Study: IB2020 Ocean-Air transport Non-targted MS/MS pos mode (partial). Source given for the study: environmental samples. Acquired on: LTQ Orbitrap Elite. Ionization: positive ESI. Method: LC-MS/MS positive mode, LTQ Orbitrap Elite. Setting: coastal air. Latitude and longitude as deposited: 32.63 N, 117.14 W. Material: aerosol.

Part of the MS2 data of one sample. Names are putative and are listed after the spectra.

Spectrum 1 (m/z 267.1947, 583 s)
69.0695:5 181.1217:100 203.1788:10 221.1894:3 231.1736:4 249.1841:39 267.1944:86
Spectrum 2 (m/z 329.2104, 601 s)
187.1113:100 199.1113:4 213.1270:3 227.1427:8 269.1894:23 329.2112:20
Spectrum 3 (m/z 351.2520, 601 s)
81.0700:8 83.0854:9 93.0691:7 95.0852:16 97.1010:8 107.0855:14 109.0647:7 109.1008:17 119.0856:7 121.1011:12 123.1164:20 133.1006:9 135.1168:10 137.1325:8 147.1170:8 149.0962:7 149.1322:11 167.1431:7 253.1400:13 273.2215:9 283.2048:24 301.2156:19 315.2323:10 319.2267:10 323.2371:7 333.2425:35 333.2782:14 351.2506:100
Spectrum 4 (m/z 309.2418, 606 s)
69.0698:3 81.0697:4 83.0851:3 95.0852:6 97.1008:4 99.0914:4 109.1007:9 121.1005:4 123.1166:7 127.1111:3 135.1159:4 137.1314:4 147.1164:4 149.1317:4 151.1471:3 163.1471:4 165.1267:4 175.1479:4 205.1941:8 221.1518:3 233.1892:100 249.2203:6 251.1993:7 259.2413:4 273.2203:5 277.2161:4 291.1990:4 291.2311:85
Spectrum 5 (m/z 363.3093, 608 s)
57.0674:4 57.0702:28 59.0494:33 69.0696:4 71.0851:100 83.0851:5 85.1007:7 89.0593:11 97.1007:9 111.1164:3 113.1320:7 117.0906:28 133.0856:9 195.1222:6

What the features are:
1 (267.1947): Composition C16H27O3+; not identified further. (p = 1.00).
Fragment ions: 267.1944 C16H27O3+ precursor; 249.1841 C16H25O2+; 231.1736 C16H23O+; 203.1788 C15H23+; 181.1217 C11H17O2+; 69.0695 C5H9+
2 (329.2104): Composition C21H29O3+; not identified further. Likely class: Prenol lipids.
Fragment ions: 329.2112 C21H29O3+ precursor; 269.1894 C19H25O+; 227.1427 C16H19O+; 187.1113 C13H15O+
3 (351.2520): Composition C21H35O4+; not identified further.
Fragment ions: 351.2506 C21H35O4+ precursor; 333.2425 C21H33O3+; 319.2267 C20H31O3+; 301.2156 C20H29O2+; 283.2048 C20H27O+; 167.1431 C11H19O+; 149.1322 C11H17+; 149.0962 C10H13O+; 147.1170 C11H15+; 137.1325 C10H17+; 135.1168 C10H15+; 133.1006 C10H13+; 123.1164 C9H15+; 121.1011 C9H13+; 119.0856 C9H11+; 109.1008 C8H13+; 109.0647 C7H9O+; 107.0855 C8H11+; 97.1010 C7H13+; 95.0852 C7H11+; 93.0691 C7H9+; 83.0854 C6H11+; 81.0700 C6H9+
4 (309.2418): Composition C19H33O3+; not identified further. (p = 0.99).
Fragment ions: 291.2311 C19H31O2+; 273.2203 C19H29O+; 251.1993 C16H27O2+; 249.2203 C17H29O+; 233.1892 C16H25O+; 205.1941 C15H25+; 175.1479 C13H19+; 165.1267 C11H17O+; 149.1317 C11H17+; 137.1314 C10H17+; 123.1166 C9H15+; 109.1007 C8H13+; 97.1008 C7H13+; 95.0852 C7H11+; 81.0697 C6H9+
5 (363.3093): Likely formula C20H42O5 ([M+H]+, ion C20H43O5+). Likely class: Organooxygen compounds.
Fragment ions: 195.1222 C8H19O5+; 117.0906 C6H13O2+; 113.1320 C8H17+; 97.1007 C7H13+; 85.1007 C6H13+; 83.0851 C6H11+; 71.0851 C5H11+; 59.0494 C3H7O+; 57.0702 C4H9+
Ranked candidates for C20H42O5 [M+H]+: 17% CCCCC(CC)COCC(C)OCC(C)OCC(C)OCC(C)O; 14% CCCCCCCCOCC(C)OCC(C)OCC(C)OCC(C)O; 7% 3,6,9,12-Tetraoxatetracosan-1-ol, CCCCCCCCCCCCOCCOCCOCCOCCO; 4% 2-[2-[2-(2-octoxypropoxy)propoxy]propoxy]propan-1-ol, CCCCCCCCOC(C)COC(C)COC(C)COC(C)CO; 3% CCCCC(CC)COC(C)COC(C)COC(C)COC(C)CO; 55% something else
